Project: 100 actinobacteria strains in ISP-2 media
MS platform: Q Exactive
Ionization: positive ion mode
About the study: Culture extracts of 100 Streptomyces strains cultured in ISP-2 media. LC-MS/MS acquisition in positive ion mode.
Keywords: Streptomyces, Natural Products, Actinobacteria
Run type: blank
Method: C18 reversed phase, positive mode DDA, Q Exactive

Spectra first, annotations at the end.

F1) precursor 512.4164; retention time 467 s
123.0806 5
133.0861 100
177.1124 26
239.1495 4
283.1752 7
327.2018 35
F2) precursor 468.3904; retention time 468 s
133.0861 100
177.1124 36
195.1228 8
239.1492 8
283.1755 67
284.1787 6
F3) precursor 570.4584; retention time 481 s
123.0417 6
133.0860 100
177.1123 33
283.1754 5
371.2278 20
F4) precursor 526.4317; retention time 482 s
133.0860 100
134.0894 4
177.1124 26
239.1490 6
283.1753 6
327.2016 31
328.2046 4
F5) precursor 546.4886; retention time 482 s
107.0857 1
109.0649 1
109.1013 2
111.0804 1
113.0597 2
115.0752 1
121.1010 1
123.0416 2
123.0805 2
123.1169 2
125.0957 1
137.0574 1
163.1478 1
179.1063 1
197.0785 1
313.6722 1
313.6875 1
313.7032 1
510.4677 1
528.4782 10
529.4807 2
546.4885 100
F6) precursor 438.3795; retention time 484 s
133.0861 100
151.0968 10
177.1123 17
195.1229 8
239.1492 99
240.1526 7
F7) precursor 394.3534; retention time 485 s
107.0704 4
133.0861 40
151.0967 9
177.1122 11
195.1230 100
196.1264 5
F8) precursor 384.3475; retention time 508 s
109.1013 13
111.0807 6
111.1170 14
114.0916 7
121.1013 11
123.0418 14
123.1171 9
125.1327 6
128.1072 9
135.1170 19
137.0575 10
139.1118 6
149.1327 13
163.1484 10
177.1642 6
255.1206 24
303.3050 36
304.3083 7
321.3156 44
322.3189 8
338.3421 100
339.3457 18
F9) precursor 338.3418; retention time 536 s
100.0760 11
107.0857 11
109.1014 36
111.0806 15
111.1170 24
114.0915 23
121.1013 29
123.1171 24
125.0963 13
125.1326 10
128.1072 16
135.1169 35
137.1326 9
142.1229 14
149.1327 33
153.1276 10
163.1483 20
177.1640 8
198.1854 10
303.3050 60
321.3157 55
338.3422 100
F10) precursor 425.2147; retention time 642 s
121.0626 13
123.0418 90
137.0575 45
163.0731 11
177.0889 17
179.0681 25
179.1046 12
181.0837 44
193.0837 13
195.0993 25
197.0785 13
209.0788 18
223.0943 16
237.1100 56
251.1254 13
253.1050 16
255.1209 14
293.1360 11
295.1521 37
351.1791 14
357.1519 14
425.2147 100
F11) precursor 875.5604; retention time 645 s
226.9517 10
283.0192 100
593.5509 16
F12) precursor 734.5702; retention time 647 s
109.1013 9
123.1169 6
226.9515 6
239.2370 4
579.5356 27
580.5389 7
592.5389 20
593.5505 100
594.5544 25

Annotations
F1 (512.4164): Likely formula C26H54O8 ([M+NH4]+, ion C26H58NO8+). Likely class: Organooxygen compounds.
Chance of each structure for C26H54O8 [M+NH4]+: Dodecylheptaglycol, CCCCCCCCCCCCOCCOCCOCCOCCOCCOCCOCCO, p=0.38; CCCCCCCCCCC(C)OCCOCCOCCOCCOCCOCCOCCO (in silico), p=0.04; CCCCCCCC(CCCC)OCCOCCOCCOCCOCCOCCOCCO, p=0.04; something else, p=0.54
Peak assignments: 327.2018: C14H31O8+; 283.1752: C12H27O7+; 239.1495: C10H23O6+; 177.1124: C8H17O4+; 133.0861: C6H13O3+; 123.0806: C8H11O+
F2 (468.3904): Likely formula C24H50O7 ([M+NH4]+, ion C24H54NO7+). Likely class: Organooxygen compounds.
Chance of each structure for C24H50O7 [M+NH4]+: Hexaethylene glycol monododecyl ether, CCCCCCCCCCCCOCCOCCOCCOCCOCCOCCO, p=0.30; CCCCCCCCCCC(C)OCCOCCOCCOCCOCCOCCO (in silico), p=0.07; CC(C)CC(C)CC(CC(C)C)OCCOCCOCCOCCOCCOCCO, p=0.07; something else, p=0.56
Peak assignments: 283.1755: C12H27O7+; 239.1492: C10H23O6+; 195.1228: C8H19O5+
F3 (570.4584): Likely formula C29H60O9 ([M+NH4]+, ion C29H64NO9+).
Chance of each structure for C29H60O9 [M+NH4]+: CCCCCCCCCCCC(C)OCCOCCOCCOCCOCCOCCOCCOCCO, p=0.27; CCCCCCCCCCCCCOCCOCCOCCOCCOCCOCCOCCOCCO, p=0.18; something else, p=0.55
Peak assignments: 371.2278: C16H35O9+; 283.1754: C12H27O7+; 177.1123: C8H17O4+; 133.0860: C6H13O3+
F4 (526.4317): Likely formula C27H56O8 ([M+NH4]+, ion C27H60NO8+). Likely class: Organooxygen compounds.
Chance of each structure for C27H56O8 [M+NH4]+: CCCCCCCCCCCCCOCCOCCOCCOCCOCCOCCOCCO, p=0.17; CCCCCCCCCCCC(C)OCCOCCOCCOCCOCCOCCOCCO (in silico), p=0.09; something else, p=0.74
Peak assignments: 327.2016: C14H31O8+; 283.1753: C12H27O7+; 239.1490: C10H23O6+
F5 (546.4886): Tentative composition C35H64NO3+.
Peak assignments: 546.4885: C35H64NO3+ precursor; 528.4782: C35H62NO2+ loss of H2O; 510.4677: C35H60NO+ loss of 2 H2O; 179.1063: C11H15O2+; 163.1478: C12H19+; 125.0957: C8H13O+; 123.1169: C9H15+; 123.0805: C8H11O+; 121.1010: C9H13+; 115.0752: C6H11O2+; 113.0597: C6H9O2+; 111.0804: C7H11O+; 109.1013: C8H13+; 109.0649: C7H9O+; 107.0857: C8H11+
F6 (438.3795): Likely formula C23H48O6 ([M+NH4]+, ion C23H52NO6+). Likely class: Organooxygen compounds.
Chance of each structure for C23H48O6 [M+NH4]+: 2-[2-[2-[2-(2-tridecoxyethoxy)ethoxy]ethoxy]ethoxy]ethanol, CCCCCCCCCCCCCOCCOCCOCCOCCOCCO, p=0.13; CCCCCCCCCCCC(C)OCCOCCOCCOCCOCCO (in silico), p=0.12; something else, p=0.75
Peak assignments: 239.1492: C10H23O6+; 195.1229: C8H19O5+; 151.0968: C6H15O4+
F7 (394.3534): Likely formula C21H44O5 ([M+NH4]+, ion C21H48NO5+).
Chance of each structure for C21H44O5 [M+NH4]+: 2-[2-[2-(2-tridecoxyethoxy)ethoxy]ethoxy]ethanol, CCCCCCCCCCCCCOCCOCCOCCOCCO, p=0.43; 2-[2-[2-(2-tridecan-7-yloxyethoxy)ethoxy]ethoxy]ethanol, CCCCCCC(CCCCCC)OCCOCCOCCOCCO, p=0.03; CCCCCCCCCCCC(C)OCCOCCOCCOCCO (in silico), p=0.03; something else, p=0.51
Peak assignments: 195.1230: C8H19O5+; 151.0967: C6H15O4+; 107.0704: C4H11O3+
F8 (384.3475): Likely formula C23H45NO3 ([M+H]+, ion C23H46NO3+).
Peak assignments: 338.3421: C22H44NO+ loss of CH2O2; 321.3156: C22H41O+ loss of CH5NO2; 303.3050: C22H39+ loss of CH7NO3; 177.1642: C13H21+; 163.1484: C12H19+; 149.1327: C11H17+; 139.1118: C9H15O+; 135.1170: C10H15+; 128.1072: C7H14NO+; 125.1327: C9H17+; 123.1171: C9H15+; 121.1013: C9H13+; 114.0916: C6H12NO+; 111.1170: C8H15+; 111.0807: C7H11O+; 109.1013: C8H13+
F9 (338.3418): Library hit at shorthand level: FA 22:1 amide | C22H43NO | [M+H]+. Class: fatty acid amide.
Peak assignments: 338.3422: C22H44NO+ precursor; 321.3157: C22H41O+ loss of NH3; 303.3050: C22H39+ loss of H2O + NH3; 198.1854: C12H24NO+; 177.1640: C13H21+; 163.1483: C12H19+; 153.1276: C10H17O+; 149.1327: C11H17+; 142.1229: C8H16NO+; 137.1326: C10H17+; 135.1169: C10H15+; 128.1072: C7H14NO+; 125.1326: C9H17+; 123.1171: C9H15+; 121.1013: C9H13+; 114.0915: C6H12NO+; 111.1170: C8H15+; 109.1014: C8H13+
F10 (425.2147): Likely formula C20H34O8 ([M+Na]+, ion C20H34NaO8+).
Peak assignments: 425.2147: C20H34NaO8+ precursor; 357.1519: C15H26NaO8+ loss of C5H8; 295.1521: C14H24NaO5+; 293.1360: C14H22NaO5+; 255.1209: C11H20NaO5+; 253.1050: C11H18NaO5+; 251.1254: C12H20NaO4+; 237.1100: C11H18NaO4+; 223.0943: C10H16NaO4+; 209.0788: C9H14NaO4+; 197.0785: C8H14NaO4+; 195.0993: C9H16NaO3+; 193.0837: C9H14NaO3+; 181.0837: C8H14NaO3+; 179.1046: C9H16NaO2+; 179.0681: C8H12NaO3+; 177.0889: C9H14NaO2+; 163.0731: C8H12NaO2+; 137.0575: C6H10NaO2+; 123.0418: C5H8NaO2+; 121.0626: C6H10NaO+
F11 (875.5604): Likely formula C44H85O13P ([M+Na]+, ion C44H85NaO13P+). Likely class: Glycerophospholipids.
Peak assignments: 283.0192: C6H13NaO9P+
F12 (734.5702): PE 35:0, C40H80NO8P, [M+H]+; phosphatidylethanolamine by its class-specific fragments. Only the total of carbons and double bonds is known.
Peak assignments: 593.5505: C38H73O4+; 579.5356: C37H71O4+; 239.2370: C16H31O+; 123.1169: C9H15+; 109.1013: C8H13+
